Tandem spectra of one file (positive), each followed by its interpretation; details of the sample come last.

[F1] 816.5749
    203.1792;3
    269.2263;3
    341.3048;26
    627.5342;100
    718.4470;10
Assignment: phosphatidylglycerol (or its isomer BMP); PG 38:4; C44H79O10P; [M+NH4]+. It comes off at 766 s.
Peaks: 627.5342: C41H71O4+ loss of C3H12NO6P | 341.3048: C21H41O3+

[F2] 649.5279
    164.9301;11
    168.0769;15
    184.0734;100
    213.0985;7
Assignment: Fragments are those of a sphingomyelin. Mass fits SM 30:0;O2, C35H73N2O6P, as [M+H]+. It comes off at 767 s.

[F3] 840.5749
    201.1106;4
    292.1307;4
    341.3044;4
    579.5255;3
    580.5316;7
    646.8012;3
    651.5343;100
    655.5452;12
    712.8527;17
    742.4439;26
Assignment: PG 40:6, C46H79O10P, [M+NH4]+; phosphatidylglycerol (or its isomer BMP) by its class-specific fragments. It comes off at 767 s.
Peaks: 580.5316: C36H70NO4+ | 341.3044: C21H41O3+ | 292.1307: C12H23NO5P+

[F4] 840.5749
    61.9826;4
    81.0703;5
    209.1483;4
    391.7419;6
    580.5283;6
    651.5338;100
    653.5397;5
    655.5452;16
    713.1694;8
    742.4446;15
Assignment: Lipid: PG 40:6 (C46H79O10P, [M+NH4]+). Only the total of carbons and double bonds is known. It comes off at 770 s.
Peaks: 81.0703: C6H9+

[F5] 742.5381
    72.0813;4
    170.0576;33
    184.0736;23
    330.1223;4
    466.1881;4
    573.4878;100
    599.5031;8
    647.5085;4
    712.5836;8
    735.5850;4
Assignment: Ion C41H77NO8P+, likely [M+H]+ of C41H76NO8P; structure open. Likely class: Glycerophospholipids. Estimated probability 0.95. It comes off at 771 s.
Peaks: 599.5031: C39H67O4+ loss of C2H10NO4P | 573.4878: C37H65O4+ loss of C4H12NO4P | 170.0576: C4H13NO4P+ | 72.0813: C4H10N+

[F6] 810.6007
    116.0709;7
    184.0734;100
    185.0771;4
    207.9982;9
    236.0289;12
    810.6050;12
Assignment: Level 3: PC 38:4 | C46H84NO8P | [M+H]+. Only the total of carbons and double bonds is known. It comes off at 771 s.
Peaks: 810.6050: C46H85NO8P+ (precursor) | 116.0709: C5H10NO2+

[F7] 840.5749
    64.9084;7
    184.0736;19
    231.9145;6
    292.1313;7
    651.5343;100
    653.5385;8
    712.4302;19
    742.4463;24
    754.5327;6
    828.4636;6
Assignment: Fragments are those of a phosphatidylglycerol (or its isomer BMP). Mass fits PG 40:6, C46H79O10P, as [M+NH4]+. It comes off at 773 s.
Peaks: 712.4302: C38H65O10P+• | 292.1313: C12H23NO5P+

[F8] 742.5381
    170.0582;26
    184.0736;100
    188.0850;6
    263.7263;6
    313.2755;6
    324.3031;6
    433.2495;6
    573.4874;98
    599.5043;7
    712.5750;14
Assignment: Ion C41H77NO8P+, likely [M+H]+ of C41H76NO8P; structure open. Likely class: Glycerophospholipids. Estimated probability 0.95. It comes off at 774 s.
Peaks: 599.5043: C39H67O4+ loss of C2H10NO4P | 573.4874: C37H65O4+ loss of C4H12NO4P | 170.0582: C4H13NO4P+

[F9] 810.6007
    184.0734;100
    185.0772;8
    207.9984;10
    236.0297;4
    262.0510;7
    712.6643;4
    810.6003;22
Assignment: PC 38:4, C46H84NO8P, [M+H]+; phosphatidylcholine by its class-specific fragments. Sum composition; the individual chains are not resolved. It comes off at 774 s.

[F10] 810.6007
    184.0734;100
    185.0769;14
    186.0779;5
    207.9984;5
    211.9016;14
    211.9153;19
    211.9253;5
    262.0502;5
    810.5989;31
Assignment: phosphatidylcholine; PC 38:4; C46H84NO8P; [M+H]+. It comes off at 777 s.

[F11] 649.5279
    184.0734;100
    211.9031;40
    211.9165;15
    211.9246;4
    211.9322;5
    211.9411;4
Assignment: sphingomyelin; SM 30:0;O2; C35H73N2O6P; [M+H]+. It comes off at 778 s.

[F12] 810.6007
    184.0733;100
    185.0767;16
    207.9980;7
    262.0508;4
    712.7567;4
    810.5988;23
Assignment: [M+H]+ of PC 38:4, C46H84NO8P (rule-based lipid annotation). It comes off at 780 s.

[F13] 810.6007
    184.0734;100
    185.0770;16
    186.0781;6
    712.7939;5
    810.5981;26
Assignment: Level 3: PC 38:4 | C46H84NO8P | [M+H]+. It comes off at 783 s.

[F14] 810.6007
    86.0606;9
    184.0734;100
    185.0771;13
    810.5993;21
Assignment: Level 3: PC 38:4 | C46H84NO8P | [M+H]+. It comes off at 785 s.
Peaks: 810.5993: C46H85NO8P+ (precursor) | 86.0606: C4H8NO+

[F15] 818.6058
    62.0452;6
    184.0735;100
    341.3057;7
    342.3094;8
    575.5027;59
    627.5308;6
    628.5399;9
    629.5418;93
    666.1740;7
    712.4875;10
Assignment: [M+H]+ of PC O-40:7, C48H84NO7P (rule-based lipid annotation). It comes off at 788 s.
Peaks: 575.5027: C37H67O4+ | 341.3057: C21H41O3+

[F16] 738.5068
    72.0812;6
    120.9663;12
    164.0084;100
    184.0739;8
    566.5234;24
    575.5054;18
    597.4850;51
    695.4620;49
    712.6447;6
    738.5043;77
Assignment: Ion formula C39H74NNaO8P+; adduct and structure open. Likely class: Glycerophospholipids. Estimated probability 0.95. It comes off at 790 s.
Peaks: 738.5043: C39H74NNaO8P+ (precursor) | 695.4620: C37H69NaO8P+ loss of C2H5N | 597.4850: C37H66NaO4+ loss of C2H8NO4P | 575.5054: C37H67O4+ loss of C2H7NNaO4P | 164.0084: C2H8NNaO4P+ | 72.0812: C4H10N+

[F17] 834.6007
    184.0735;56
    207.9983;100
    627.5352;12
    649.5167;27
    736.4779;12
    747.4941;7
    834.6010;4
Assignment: Fragments are those of a phosphatidylcholine. Mass fits PC 40:6, C48H84NO8P, as [M+H]+. It comes off at 790 s.
Peaks: 834.6010: C48H85NO8P+ (precursor) | 649.5167: C36H74O7P+ loss of C12H11NO | 627.5352: C41H71O4+

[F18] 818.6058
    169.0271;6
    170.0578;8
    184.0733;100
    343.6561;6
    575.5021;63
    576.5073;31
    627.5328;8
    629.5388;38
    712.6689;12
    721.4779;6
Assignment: Level 3: PC O-40:7 | C48H84NO7P | [M+H]+. It comes off at 791 s.
Peaks: 629.5388: C40H71NO4+• | 170.0578: C4H13NO4P+ | 169.0271: C4H10O5P+

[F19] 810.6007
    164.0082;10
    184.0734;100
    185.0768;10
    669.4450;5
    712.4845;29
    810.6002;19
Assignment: Level 3: PC 38:4 | C46H84NO8P | [M+H]+. It comes off at 791 s.

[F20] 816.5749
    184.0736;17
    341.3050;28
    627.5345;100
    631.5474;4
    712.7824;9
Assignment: PG 38:4, C44H79O10P, [M+NH4]+; phosphatidylglycerol (or its isomer BMP) by its class-specific fragments. Only the total of carbons and double bonds is known. It comes off at 792 s.
Peaks: 627.5345: C41H71O4+ loss of C3H12NO6P | 341.3050: C21H41O3+

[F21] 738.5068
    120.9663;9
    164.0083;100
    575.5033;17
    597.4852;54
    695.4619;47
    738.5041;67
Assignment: Ion C39H74NNaO8P+, likely [M+Na]+ of C39H74NO8P; structure open. Likely class: Glycerophospholipids. Estimated probability 0.94. It comes off at 793 s.
Peaks: 738.5041: C39H74NNaO8P+ (precursor) | 695.4619: C37H69NaO8P+ loss of C2H5N | 597.4852: C37H66NaO4+ loss of C2H8NO4P | 575.5033: C37H67O4+ loss of C2H7NNaO4P | 164.0083: C2H8NNaO4P+

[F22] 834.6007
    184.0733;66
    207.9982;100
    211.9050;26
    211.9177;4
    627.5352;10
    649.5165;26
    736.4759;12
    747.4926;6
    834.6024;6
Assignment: Fragments are those of a phosphatidylcholine. Mass fits PC 40:6, C48H84NO8P, as [M+H]+. It comes off at 793 s.
Peaks: 834.6024: C48H85NO8P+ (precursor) | 649.5165: C36H74O7P+ loss of C12H11NO | 627.5352: C41H71O4+

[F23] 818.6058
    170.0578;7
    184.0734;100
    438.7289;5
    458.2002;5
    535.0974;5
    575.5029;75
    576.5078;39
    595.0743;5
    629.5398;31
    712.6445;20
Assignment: Lipid: PC O-40:7 (C48H84NO7P, [M+H]+). It comes off at 794 s.
Peaks: 629.5398: C40H71NO4+• | 575.5029: C37H67O4+ | 170.0578: C4H13NO4P+

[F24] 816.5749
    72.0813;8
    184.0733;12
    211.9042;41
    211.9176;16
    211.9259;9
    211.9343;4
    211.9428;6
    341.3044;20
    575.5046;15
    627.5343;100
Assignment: [M+NH4]+ of PG 38:4, C44H79O10P (rule-based lipid annotation). It comes off at 794 s.
Peaks: 627.5343: C41H71O4+ loss of C3H12NO6P | 575.5046: C37H67O4+ | 341.3044: C21H41O3+ | 72.0813: C4H10N+

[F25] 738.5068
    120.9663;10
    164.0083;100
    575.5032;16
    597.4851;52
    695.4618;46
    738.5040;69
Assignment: Ion C39H74NNaO8P+, likely [M+Na]+ of C39H74NO8P; structure open. Likely class: Glycerophospholipids. Estimated probability 0.94. It comes off at 796 s.
Peaks: 738.5040: C39H74NNaO8P+ (precursor) | 695.4618: C37H69NaO8P+ loss of C2H5N | 597.4851: C37H66NaO4+ loss of C2H8NO4P | 575.5032: C37H67O4+ loss of C2H7NNaO4P | 164.0083: C2H8NNaO4P+

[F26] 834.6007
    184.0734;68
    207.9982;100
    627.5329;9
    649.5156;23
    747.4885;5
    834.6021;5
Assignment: Fragments are those of a phosphatidylcholine. Mass fits PC 40:6, C48H84NO8P, as [M+H]+. It comes off at 796 s.
Peaks: 834.6021: C48H85NO8P+ (precursor) | 649.5156: C36H74O7P+ loss of C12H11NO

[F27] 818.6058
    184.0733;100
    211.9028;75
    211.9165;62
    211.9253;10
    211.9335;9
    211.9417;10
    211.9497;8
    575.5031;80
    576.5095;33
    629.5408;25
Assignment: Lipid: PC O-40:7 (C48H84NO7P, [M+H]+). It comes off at 797 s.
Peaks: 575.5031: C37H67O4+

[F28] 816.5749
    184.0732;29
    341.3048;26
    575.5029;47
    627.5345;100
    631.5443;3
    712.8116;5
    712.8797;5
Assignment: phosphatidylglycerol (or its isomer BMP); PG 38:4; C44H79O10P; [M+NH4]+. It comes off at 797 s.
Peaks: 627.5345: C41H71O4+ loss of C3H12NO6P | 575.5029: C37H67O4+ | 341.3048: C21H41O3+

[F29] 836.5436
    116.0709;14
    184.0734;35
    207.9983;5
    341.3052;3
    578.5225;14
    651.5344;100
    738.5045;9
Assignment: [M+H]+ of PS 40:6, C46H78NO10P (rule-based lipid annotation). It comes off at 799 s.
Peaks: 116.0709: C5H10NO2+

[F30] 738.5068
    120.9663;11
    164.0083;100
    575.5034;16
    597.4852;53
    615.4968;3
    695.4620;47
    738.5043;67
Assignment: Ion C39H74NNaO8P+, likely [M+Na]+ of C39H74NO8P; structure open. Likely class: Glycerophospholipids. Estimated probability 0.94. It comes off at 799 s.
Peaks: 738.5043: C39H74NNaO8P+ (precursor) | 695.4620: C37H69NaO8P+ loss of C2H5N | 597.4852: C37H66NaO4+ loss of C2H8NO4P | 575.5034: C37H67O4+ loss of C2H7NNaO4P | 164.0083: C2H8NNaO4P+

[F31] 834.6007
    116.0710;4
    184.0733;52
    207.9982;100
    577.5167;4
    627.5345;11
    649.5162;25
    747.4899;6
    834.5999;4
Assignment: Level 3: PC 40:6 | C48H84NO8P | [M+H]+. Only the total of carbons and double bonds is known. It comes off at 799 s.
Peaks: 834.5999: C48H85NO8P+ (precursor) | 649.5162: C36H74O7P+ loss of C12H11NO | 627.5345: C41H71O4+ | 116.0710: C5H10NO2+

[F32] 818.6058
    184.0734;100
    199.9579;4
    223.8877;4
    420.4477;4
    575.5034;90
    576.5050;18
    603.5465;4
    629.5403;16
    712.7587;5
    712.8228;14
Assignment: Lipid: PC O-40:7 (C48H84NO7P, [M+H]+). Only the total of carbons and double bonds is known. It comes off at 800 s.
Peaks: 603.5465: C36H76O4P+ | 575.5034: C37H67O4+

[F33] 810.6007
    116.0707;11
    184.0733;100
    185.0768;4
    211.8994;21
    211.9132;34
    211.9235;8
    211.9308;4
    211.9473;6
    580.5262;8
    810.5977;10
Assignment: Fragments are those of a phosphatidylcholine. Mass fits PC 38:4, C46H84NO8P, as [M+H]+. It comes off at 800 s.
Peaks: 810.5977: C46H85NO8P+ (precursor) | 116.0707: C5H10NO2+

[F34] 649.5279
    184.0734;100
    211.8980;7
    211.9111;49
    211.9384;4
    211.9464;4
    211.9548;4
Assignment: Level 3: SM 30:0;O2 | C35H73N2O6P | [M+H]+. It comes off at 801 s.

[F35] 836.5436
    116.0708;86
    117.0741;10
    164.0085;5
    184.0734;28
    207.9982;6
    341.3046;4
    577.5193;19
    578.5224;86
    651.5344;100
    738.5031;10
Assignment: phosphatidylserine; PS 40:6; C46H78NO10P; [M+H]+. It comes off at 802 s.
Peaks: 577.5193: C37H69O4+ | 341.3046: C21H41O3+ | 116.0708: C5H10NO2+

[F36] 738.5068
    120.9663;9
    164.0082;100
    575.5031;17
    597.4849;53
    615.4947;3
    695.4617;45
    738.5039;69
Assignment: Ion C39H74NNaO8P+, likely [M+Na]+ of C39H74NO8P; structure open. Likely class: Glycerophospholipids. Estimated probability 0.95. It comes off at 802 s.
Peaks: 738.5039: C39H74NNaO8P+ (precursor) | 695.4617: C37H69NaO8P+ loss of C2H5N | 597.4849: C37H66NaO4+ loss of C2H8NO4P | 164.0082: C2H8NNaO4P+

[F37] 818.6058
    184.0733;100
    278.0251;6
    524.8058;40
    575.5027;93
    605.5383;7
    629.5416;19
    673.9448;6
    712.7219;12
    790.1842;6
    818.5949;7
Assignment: [M+H]+ of PC O-40:7, C48H84NO7P (rule-based lipid annotation). It comes off at 803 s.
Peaks: 575.5027: C37H67O4+

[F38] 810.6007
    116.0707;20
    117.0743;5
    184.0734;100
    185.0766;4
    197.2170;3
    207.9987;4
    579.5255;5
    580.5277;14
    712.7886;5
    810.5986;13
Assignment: Fragments are those of a phosphatidylcholine. Mass fits PC 38:4, C46H84NO8P, as [M+H]+. It comes off at 803 s.
Peaks: 810.5986: C46H85NO8P+ (precursor) | 116.0707: C5H10NO2+

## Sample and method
Sample origin: Saccharomyces cerevisiae
MS platform: Q Exactive
Sample: method: LC-MS PRM, Q Exactive HF, C18 reverse phase; material: yeast lipid extract spiked with target lipid standards
Data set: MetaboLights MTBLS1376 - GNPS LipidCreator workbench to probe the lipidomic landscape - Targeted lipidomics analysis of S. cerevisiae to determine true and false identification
